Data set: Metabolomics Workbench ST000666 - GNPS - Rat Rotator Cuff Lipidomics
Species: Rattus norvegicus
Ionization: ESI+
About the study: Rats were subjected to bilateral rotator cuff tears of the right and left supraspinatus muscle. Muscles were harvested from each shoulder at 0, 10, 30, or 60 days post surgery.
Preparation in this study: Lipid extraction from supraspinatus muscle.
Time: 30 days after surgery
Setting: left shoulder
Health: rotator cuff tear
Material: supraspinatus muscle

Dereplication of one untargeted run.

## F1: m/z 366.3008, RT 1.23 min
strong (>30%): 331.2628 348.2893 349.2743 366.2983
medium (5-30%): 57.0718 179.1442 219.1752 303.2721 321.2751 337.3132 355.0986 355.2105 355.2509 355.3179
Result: Ion formula C22H40NO3+; adduct and structure open. Estimated probability 0.99.
Peak assignments: 219.1752 = C15H23O+ | 331.2628 = C22H35O2+ | 348.2893 = C22H38NO2+ | 349.2743 = C22H37O3+ | 366.2983 = C22H40NO3+ precursor

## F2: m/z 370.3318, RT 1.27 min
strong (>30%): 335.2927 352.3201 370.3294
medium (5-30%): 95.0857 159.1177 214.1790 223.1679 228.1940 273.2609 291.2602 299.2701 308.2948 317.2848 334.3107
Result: Ion formula C22H44NO3+; adduct and structure open. Estimated probability 0.99.
Peak assignments: 95.0857 = C7H11+ | 159.1177 = C12H15+ | 214.1790 = C12H24NO2+ | 308.2948 = C20H38NO+ | 317.2848 = C22H37O+ | 334.3107 = C22H40NO+ | 335.2927 = C22H39O2+ | 352.3201 = C22H42NO2+ | 370.3294 = C22H44NO3+ precursor

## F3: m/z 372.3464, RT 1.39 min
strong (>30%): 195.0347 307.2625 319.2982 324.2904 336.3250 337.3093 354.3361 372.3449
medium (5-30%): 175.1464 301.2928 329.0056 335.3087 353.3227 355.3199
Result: Ion formula C22H46NO3+; adduct and structure open. Estimated probability 0.98.
Peak assignments: 319.2982 = C22H39O+ | 324.2904 = C20H38NO2+ | 336.3250 = C22H42NO+ | 337.3093 = C22H41O2+ | 354.3361 = C22H44NO2+ | 355.3199 = C22H43O3+ | 372.3449 = C22H46NO3+ precursor

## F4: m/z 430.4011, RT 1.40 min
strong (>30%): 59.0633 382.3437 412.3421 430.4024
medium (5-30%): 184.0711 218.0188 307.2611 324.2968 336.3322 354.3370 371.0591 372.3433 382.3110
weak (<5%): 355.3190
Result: No confident match or formula.

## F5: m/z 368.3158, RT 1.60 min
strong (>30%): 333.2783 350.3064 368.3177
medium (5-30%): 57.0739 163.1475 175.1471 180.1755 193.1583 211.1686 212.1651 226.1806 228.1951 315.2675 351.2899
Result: C22H42NO3+; most likely C22H41NO3 as [M+H]+. No structure assigned. Estimated probability 0.76.
Peak assignments: 163.1475 = C12H19+ | 180.1755 = C12H22N+ | 193.1583 = C13H21O+ | 211.1686 = C13H23O2+ | 212.1651 = C12H22NO2+ | 226.1806 = C13H24NO2+ | 228.1951 = C13H26NO2+ | 315.2675 = C22H35O+ | 333.2783 = C22H37O2+ | 350.3064 = C22H40NO2+ | 351.2899 = C22H39O3+ | 368.3177 = C22H42NO3+ precursor

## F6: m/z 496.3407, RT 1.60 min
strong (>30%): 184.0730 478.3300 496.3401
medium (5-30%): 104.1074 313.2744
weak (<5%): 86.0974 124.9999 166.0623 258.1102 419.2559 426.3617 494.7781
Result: LPC 16:0, C24H50NO7P, [M+H]+; lysophosphatidylcholine by its class-specific fragments. The spectrum gives chain length, not branching or attachment site.
Peak assignments: 86.0974 = C5H12N+ | 104.1074 = C5H14NO+ | 124.9999 = C2H6O4P+ | 166.0623 = C5H13NO3P+ | 258.1102 = C8H21NO6P+ | 313.2744 = C19H37O3+ | 419.2559 = C21H40O6P+ | 478.3300 = C24H49NO6P+ | 496.3401 = C24H51NO7P+ precursor

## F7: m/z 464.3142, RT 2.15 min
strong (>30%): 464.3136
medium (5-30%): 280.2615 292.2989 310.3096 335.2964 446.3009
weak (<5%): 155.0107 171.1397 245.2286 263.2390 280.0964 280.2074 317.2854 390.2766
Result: Lipid LPE O-18:2 (C23H46NO6P, [M+H]+); chains and positions are not fixed. Estimated probability 0.92.
Peak assignments: 155.0107 = C3H8O5P+ | 292.2989 = C20H38N+ | 310.3096 = C20H40NO+ | 335.2964 = C22H39O2+ | 390.2766 = C20H41NO4P+ | 446.3009 = C23H45NO5P+ | 464.3136 = C23H47NO6P+ precursor

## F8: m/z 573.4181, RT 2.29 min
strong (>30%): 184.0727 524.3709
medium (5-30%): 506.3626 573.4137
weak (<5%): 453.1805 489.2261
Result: No confident match or formula.

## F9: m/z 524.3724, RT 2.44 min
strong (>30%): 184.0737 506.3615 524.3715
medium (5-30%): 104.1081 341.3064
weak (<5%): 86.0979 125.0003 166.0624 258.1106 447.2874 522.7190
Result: [M+H]+ of LPC 18:0, C26H54NO7P (rule-based lipid annotation).
Peak assignments: 258.1106 = C8H21NO6P+ | 341.3064 = C21H41O3+ | 447.2874 = C23H44O6P+ | 506.3615 = C26H53NO6P+ | 524.3715 = C26H55NO7P+ precursor

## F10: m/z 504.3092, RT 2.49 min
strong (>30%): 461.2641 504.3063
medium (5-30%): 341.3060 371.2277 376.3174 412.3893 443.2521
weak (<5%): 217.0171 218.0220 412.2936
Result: Ion formula C23H48NNaO7P+; adduct and structure open. Class: Glycerophospholipids. Estimated probability 0.99.
Peak assignments: 341.3060 = C21H41O3+ | 376.3174 = C22H43NNaO2+ | 412.2936 = C21H44NNaO3P+ | 443.2521 = C21H41NaO6P+ | 461.2641 = C21H43NaO7P+ | 504.3063 = C23H48NNaO7P+ precursor

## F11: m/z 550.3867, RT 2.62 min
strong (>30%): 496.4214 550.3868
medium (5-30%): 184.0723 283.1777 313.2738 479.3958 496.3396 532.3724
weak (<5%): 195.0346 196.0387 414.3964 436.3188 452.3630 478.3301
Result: [M+H]+ of LPC 20:1, C28H56NO7P (rule-based lipid annotation). The chain is known only by its carbons and double bonds.
Peak assignments: 283.1777 = C15H25NO4+• | 313.2738 = C19H37O3+ | 414.3964 = C25H52NO3+ | 436.3188 = C22H47NO5P+ | 478.3301 = C24H49NO6P+ | 496.3396 = C24H51NO7P+ | 550.3868 = C28H57NO7P+ precursor

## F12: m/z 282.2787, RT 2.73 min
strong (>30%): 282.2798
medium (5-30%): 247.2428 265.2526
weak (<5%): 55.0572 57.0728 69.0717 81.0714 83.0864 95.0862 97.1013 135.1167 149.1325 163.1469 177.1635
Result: Ion formula C18H36NO+; adduct and structure open. Class: Fatty Acyls. Estimated probability 1.00.
Peak assignments: 83.0864 = C6H11+ | 95.0862 = C7H11+ | 97.1013 = C7H13+ | 135.1167 = C10H15+ | 149.1325 = C11H17+ | 247.2428 = C18H31+ | 265.2526 = C18H33O+ | 282.2798 = C18H36NO+ precursor

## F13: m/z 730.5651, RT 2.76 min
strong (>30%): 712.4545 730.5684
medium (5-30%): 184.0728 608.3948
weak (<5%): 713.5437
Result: Unassigned.

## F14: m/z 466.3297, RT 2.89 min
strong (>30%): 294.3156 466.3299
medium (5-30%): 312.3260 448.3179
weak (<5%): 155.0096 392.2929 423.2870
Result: Ion formula C23H49NO6P+; adduct and structure open. Class: Glycerophospholipids. Estimated probability 1.00.
Peak assignments: 155.0096 = C3H8O5P+ | 294.3156 = C20H40N+ | 312.3260 = C20H42NO+ | 392.2929 = C20H43NO4P+ | 448.3179 = C23H47NO5P+ | 466.3299 = C23H49NO6P+ precursor

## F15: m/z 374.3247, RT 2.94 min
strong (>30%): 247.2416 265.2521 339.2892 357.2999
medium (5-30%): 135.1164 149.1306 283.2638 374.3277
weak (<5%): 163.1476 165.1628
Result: Lipid MG 18:1 (C21H40O4, [M+NH4]+); chains and positions are not fixed. Estimated probability 0.90.
Peak assignments: 135.1164 = C10H15+ | 163.1476 = C12H19+ | 247.2416 = C18H31+ | 265.2521 = C18H33O+ | 283.2638 = C18H35O2+ | 339.2892 = C21H39O3+ | 357.2999 = C21H41O4+ | 374.3277 = C21H44NO4+ precursor

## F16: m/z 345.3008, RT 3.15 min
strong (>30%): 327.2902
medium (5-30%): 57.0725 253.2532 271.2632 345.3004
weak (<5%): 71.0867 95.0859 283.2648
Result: Ion formula C20H41O4+; adduct and structure open. Class: Glycerolipids. Estimated probability 1.00.
Peak assignments: 253.2532 = C17H33O+ | 271.2632 = C17H35O2+ | 327.2902 = C20H39O3+ | 345.3004 = C20H41O4+ precursor

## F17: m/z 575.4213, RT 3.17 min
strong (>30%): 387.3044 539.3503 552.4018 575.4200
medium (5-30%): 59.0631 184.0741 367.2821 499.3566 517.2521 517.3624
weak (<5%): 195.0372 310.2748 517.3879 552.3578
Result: No confident match or formula.

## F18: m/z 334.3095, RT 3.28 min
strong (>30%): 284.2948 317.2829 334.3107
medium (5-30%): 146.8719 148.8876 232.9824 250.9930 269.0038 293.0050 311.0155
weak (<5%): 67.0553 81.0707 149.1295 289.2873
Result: Ion formula C22H40NO+; adduct and structure open. Estimated probability 0.94.
Peak assignments: 81.0707 = C6H9+ | 284.2948 = C18H38NO+ | 317.2829 = C22H37O+ | 334.3107 = C22H40NO+ precursor

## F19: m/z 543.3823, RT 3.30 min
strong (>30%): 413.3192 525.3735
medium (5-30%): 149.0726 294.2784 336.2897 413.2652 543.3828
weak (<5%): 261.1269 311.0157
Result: C29H55N2O5S+; most likely C29H54N2O5S as [M+H]+. No structure assigned. Class: Fatty Acyls. Estimated probability 0.95.
Candidates for C29H54N2O5S [M+H]+, with the chance of each: CCCCCCCCC=CCCCCCCCC(=O)SCCNC(=O)CCNC(=O)C(O)C(C)(C)CO (in silico) 17% | not listed 83%
Peak assignments: 294.2784 = C19H36NO+ | 336.2897 = C21H38NO2+ | 413.3192 = C23H45N2O2S+ | 525.3735 = C29H53N2O4S+ | 543.3828 = C29H55N2O5S+ precursor

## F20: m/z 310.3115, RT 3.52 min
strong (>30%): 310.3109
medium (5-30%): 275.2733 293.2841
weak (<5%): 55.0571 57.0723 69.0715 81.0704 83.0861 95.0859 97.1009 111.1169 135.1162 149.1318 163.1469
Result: Ion formula C20H40NO+; adduct and structure open. Estimated probability 0.97.
Peak assignments: 81.0704 = C6H9+ | 83.0861 = C6H11+ | 95.0859 = C7H11+ | 97.1009 = C7H13+ | 111.1169 = C8H15+ | 135.1162 = C10H15+ | 149.1318 = C11H17+ | 275.2733 = C20H35+ | 293.2841 = C20H37O+ | 310.3109 = C20H40NO+ precursor
